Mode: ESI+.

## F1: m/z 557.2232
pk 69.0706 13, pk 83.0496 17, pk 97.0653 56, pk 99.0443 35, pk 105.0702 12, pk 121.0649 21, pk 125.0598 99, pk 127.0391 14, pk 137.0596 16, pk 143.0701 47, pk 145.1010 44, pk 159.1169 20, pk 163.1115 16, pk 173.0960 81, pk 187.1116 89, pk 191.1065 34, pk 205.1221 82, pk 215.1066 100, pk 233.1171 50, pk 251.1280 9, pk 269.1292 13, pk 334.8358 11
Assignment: Composition C26H37O13+; not identified further. Eluted at 338 s.
Peak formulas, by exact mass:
- 251.1280 C14H19O4+
- 233.1171 C14H17O3+
- 215.1066 C14H15O2+
- 205.1221 C13H17O2+
- 191.1065 C12H15O2+
- 187.1116 C13H15O+
- 173.0960 C12H13O+
- 163.1115 C11H15O+
- 159.1169 C12H15+
- 145.1010 C11H13+
- 143.0701 C7H11O3+
- 137.0596 C8H9O2+
- 125.0598 C7H9O2+
- 121.0649 C8H9O+
- 105.0702 C8H9+
- 99.0443 C5H7O2+
- 97.0653 C6H9O+
- 83.0496 C5H7O+
- 69.0706 C5H9+

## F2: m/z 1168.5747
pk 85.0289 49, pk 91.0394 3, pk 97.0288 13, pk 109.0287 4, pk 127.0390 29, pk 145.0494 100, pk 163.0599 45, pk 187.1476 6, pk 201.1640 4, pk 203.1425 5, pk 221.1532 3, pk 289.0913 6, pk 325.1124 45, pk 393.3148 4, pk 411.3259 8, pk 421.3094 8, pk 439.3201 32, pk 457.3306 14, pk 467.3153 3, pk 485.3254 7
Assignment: C54H90NO26+; most likely C54H86O26 as [M+NH4]+. No structure assigned. Class: Prenol lipids. Eluted at 335 s.
Peak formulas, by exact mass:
- 485.3254 C30H45O5+
- 457.3306 C29H45O4+
- 439.3201 C29H43O3+
- 421.3094 C29H41O2+
- 411.3259 C28H43O2+
- 393.3148 C28H41O+
- 325.1124 C12H21O10+
- 289.0913 C12H17O8+
- 203.1425 C14H19O+
- 187.1476 C14H19+
- 163.0599 C6H11O5+
- 145.0494 C6H9O4+
- 109.0287 C6H5O2+
- 97.0288 C5H5O2+
- 85.0289 C4H5O2+

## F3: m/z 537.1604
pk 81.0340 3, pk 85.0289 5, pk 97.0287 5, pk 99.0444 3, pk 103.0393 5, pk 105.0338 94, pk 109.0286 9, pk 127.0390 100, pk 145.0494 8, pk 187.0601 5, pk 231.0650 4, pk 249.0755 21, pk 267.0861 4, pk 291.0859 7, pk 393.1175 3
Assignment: C25H29O13+; most likely C25H28O13 as [M+H]+. No structure assigned. Class: Benzene and substituted derivatives. Eluted at 340 s.
Peak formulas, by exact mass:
- 291.0859 C15H15O6+
- 249.0755 C13H13O5+
- 231.0650 C13H11O4+
- 187.0601 C8H11O5+
- 145.0494 C6H9O4+
- 109.0286 C6H5O2+
- 105.0338 C7H5O+
- 103.0393 C4H7O3+
- 97.0287 C5H5O2+
- 85.0289 C4H5O2+

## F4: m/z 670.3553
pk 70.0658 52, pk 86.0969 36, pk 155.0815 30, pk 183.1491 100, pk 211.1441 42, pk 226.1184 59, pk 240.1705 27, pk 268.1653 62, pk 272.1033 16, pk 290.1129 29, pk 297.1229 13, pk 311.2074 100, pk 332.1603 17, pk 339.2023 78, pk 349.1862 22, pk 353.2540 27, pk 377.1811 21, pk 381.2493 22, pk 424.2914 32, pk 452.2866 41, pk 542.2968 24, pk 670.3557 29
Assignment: C33H48N7O8+; most likely C33H47N7O8 as [M+H]+. No structure assigned. Class: Carboxylic acids and derivatives. Eluted at 342 s.
Peak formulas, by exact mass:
- 670.3557 C33H48N7O8+ precursor
- 542.2968 C28H40N5O6+ (C5H8N2O2 lost)
- 452.2866 C22H38N5O5+
- 377.1811 C18H25N4O5+
- 332.1603 C17H22N3O4+
- 311.2074 C15H27N4O3+
- 297.1229 C17H17N2O3+
- 290.1129 C14H16N3O4+
- 272.1033 C14H14N3O3+
- 268.1653 C13H22N3O3+
- 240.1705 C12H22N3O2+
- 226.1184 C10H16N3O3+
- 211.1441 C11H19N2O2+
- 183.1491 C10H19N2O+
- 155.0815 C7H11N2O2+
- 86.0969 C5H12N+
- 70.0658 C4H8N+

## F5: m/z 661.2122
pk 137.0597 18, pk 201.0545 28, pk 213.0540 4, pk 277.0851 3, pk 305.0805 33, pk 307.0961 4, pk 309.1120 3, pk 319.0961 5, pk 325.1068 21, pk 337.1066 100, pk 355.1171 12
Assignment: Tentative composition C32H37O15+. Eluted at 343 s.
Peak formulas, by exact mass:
- 355.1171 C20H19O6+
- 337.1066 C20H17O5+
- 325.1068 C19H17O5+
- 319.0961 C20H15O4+
- 307.0961 C19H15O4+
- 305.0805 C19H13O4+
- 201.0545 C12H9O3+
- 137.0597 C8H9O2+

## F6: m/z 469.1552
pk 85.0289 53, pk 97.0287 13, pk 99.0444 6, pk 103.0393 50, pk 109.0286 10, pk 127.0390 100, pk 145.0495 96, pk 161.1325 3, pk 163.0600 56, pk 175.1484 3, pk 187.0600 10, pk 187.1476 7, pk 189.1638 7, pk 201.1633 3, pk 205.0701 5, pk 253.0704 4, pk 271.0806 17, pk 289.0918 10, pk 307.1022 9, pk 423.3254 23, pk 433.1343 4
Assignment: Composition C18H29O14+; not identified further. Eluted at 336 s.
Peak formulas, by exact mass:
- 433.1343 C18H25O12+ (2 H2O lost)
- 307.1022 C12H19O9+ (C6H10O5 lost)
- 289.0918 C12H17O8+ (C6H12O6 lost)
- 271.0806 C12H15O7+ (C6H14O7 lost)
- 205.0701 C8H13O6+
- 189.1638 C14H21+
- 187.1476 C14H19+
- 187.0600 C8H11O5+
- 163.0600 C6H11O5+
- 145.0495 C6H9O4+
- 109.0286 C6H5O2+
- 103.0393 C4H7O3+
- 99.0444 C5H7O2+
- 97.0287 C5H5O2+
- 85.0289 C4H5O2+

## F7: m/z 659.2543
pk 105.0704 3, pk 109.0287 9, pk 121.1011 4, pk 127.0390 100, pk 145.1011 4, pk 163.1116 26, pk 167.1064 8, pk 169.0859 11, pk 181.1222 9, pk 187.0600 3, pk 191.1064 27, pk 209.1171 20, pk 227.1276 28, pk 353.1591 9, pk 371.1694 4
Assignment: C30H43O16+; most likely C30H42O16 as [M+H]+. No structure assigned. Class: Saccharolipids. Eluted at 324 s.
Peak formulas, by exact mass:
- 353.1591 C18H25O7+
- 227.1276 C12H19O4+
- 209.1171 C12H17O3+
- 191.1064 C12H15O2+
- 181.1222 C11H17O2+
- 169.0859 C9H13O3+
- 167.1064 C10H15O2+
- 163.1116 C11H15O+
- 121.1011 C9H13+
- 109.0287 C6H5O2+

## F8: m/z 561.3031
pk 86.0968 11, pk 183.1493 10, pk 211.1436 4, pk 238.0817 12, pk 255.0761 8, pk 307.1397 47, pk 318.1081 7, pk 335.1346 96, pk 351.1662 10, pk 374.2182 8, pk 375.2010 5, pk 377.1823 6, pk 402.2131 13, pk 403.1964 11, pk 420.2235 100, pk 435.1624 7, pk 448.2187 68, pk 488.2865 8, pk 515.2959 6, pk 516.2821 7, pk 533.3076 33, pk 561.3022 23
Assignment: C27H41N6O7+; most likely C27H40N6O7 as [M+H]+. No structure assigned. Eluted at 322 s.
Peak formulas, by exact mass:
- 561.3022 C27H41N6O7+ precursor
- 533.3076 C26H41N6O6+ (CO lost)
- 516.2821 C26H38N5O6+ (CH3NO lost)
- 488.2865 C25H38N5O5+ (C2H3NO2 lost)
- 448.2187 C21H30N5O6+ (C6H11NO lost)
- 435.1624 C18H23N6O7+ (C9H18 lost)
- 420.2235 C20H30N5O5+ (C7H11NO2 lost)
- 402.2131 C20H28N5O4+ (C7H13NO3 lost)
- 377.1823 C18H25N4O5+ (C9H16N2O2 lost)
- 351.1662 C16H23N4O5+
- 335.1346 C15H19N4O5+
- 318.1081 C15H16N3O5+
- 307.1397 C14H19N4O4+
- 255.0761 C14H11N2O3+
- 238.0817 C10H12N3O4+
- 211.1436 C11H19N2O2+
- 183.1493 C10H19N2O+
- 86.0968 C5H12N+

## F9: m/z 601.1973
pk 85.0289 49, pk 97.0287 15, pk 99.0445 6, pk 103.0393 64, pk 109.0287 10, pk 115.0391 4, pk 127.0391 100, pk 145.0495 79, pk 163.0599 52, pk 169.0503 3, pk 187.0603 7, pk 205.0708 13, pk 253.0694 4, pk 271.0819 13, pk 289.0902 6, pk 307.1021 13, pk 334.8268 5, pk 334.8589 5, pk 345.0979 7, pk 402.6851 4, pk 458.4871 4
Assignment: Composition C23H37O18+; not identified further. Eluted at 336 s.
Peak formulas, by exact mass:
- 307.1021 C12H19O9+
- 271.0819 C12H15O7+
- 205.0708 C8H13O6+
- 187.0603 C8H11O5+
- 163.0599 C6H11O5+
- 145.0495 C6H9O4+
- 109.0287 C6H5O2+
- 103.0393 C4H7O3+
- 99.0445 C5H7O2+
- 97.0287 C5H5O2+
- 85.0289 C4H5O2+

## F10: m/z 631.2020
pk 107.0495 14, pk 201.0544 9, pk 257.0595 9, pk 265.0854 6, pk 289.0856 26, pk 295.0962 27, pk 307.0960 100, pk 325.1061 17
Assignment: Tentative composition C31H35O14+. Eluted at 341 s.
Peak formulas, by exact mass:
- 325.1061 C19H17O5+
- 307.0960 C19H15O4+
- 295.0962 C18H15O4+
- 289.0856 C19H13O3+
- 265.0854 C17H13O3+
- 201.0544 C12H9O3+
- 107.0495 C7H7O+

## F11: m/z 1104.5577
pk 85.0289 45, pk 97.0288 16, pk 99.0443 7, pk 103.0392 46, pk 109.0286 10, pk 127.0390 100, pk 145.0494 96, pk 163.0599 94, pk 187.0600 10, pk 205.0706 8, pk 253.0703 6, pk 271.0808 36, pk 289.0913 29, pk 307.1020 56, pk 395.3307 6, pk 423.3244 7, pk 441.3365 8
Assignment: C53H86NO23+; most likely C53H82O23 as [M+NH4]+. No structure assigned. Eluted at 342 s.
Peak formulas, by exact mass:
- 441.3365 C29H45O3+
- 395.3307 C28H43O+
- 307.1020 C12H19O9+
- 289.0913 C12H17O8+
- 271.0808 C12H15O7+
- 253.0703 C12H13O6+
- 205.0706 C8H13O6+
- 187.0600 C8H11O5+
- 163.0599 C6H11O5+
- 145.0494 C6H9O4+
- 109.0286 C6H5O2+
- 103.0392 C4H7O3+
- 99.0443 C5H7O2+
- 97.0288 C5H5O2+
- 85.0289 C4H5O2+

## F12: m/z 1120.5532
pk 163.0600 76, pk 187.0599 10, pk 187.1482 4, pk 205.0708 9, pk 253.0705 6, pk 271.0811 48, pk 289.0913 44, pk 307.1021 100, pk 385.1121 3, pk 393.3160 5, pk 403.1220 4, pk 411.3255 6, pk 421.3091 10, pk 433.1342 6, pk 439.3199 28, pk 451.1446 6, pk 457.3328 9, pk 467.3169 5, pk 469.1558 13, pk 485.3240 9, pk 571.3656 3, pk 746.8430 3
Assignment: C53H86NO24+; most likely C53H82O24 as [M+NH4]+. No structure assigned. Class: Prenol lipids. Eluted at 328 s.
Peak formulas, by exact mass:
- 469.1558 C18H29O14+
- 467.3169 C30H43O4+
- 451.1446 C18H27O13+
- 439.3199 C29H43O3+
- 433.1342 C18H25O12+
- 421.3091 C29H41O2+
- 411.3255 C28H43O2+
- 393.3160 C28H41O+
- 307.1021 C12H19O9+
- 289.0913 C12H17O8+
- 271.0811 C12H15O7+
- 253.0705 C12H13O6+
- 205.0708 C8H13O6+
- 187.0599 C8H11O5+
- 163.0600 C6H11O5+

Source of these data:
Organism or sample type: Saponaria officinalis
MS platform: Orbitrap Fusion
Sample: material: stem; setting: botanical garden, adult live plants
Dataset: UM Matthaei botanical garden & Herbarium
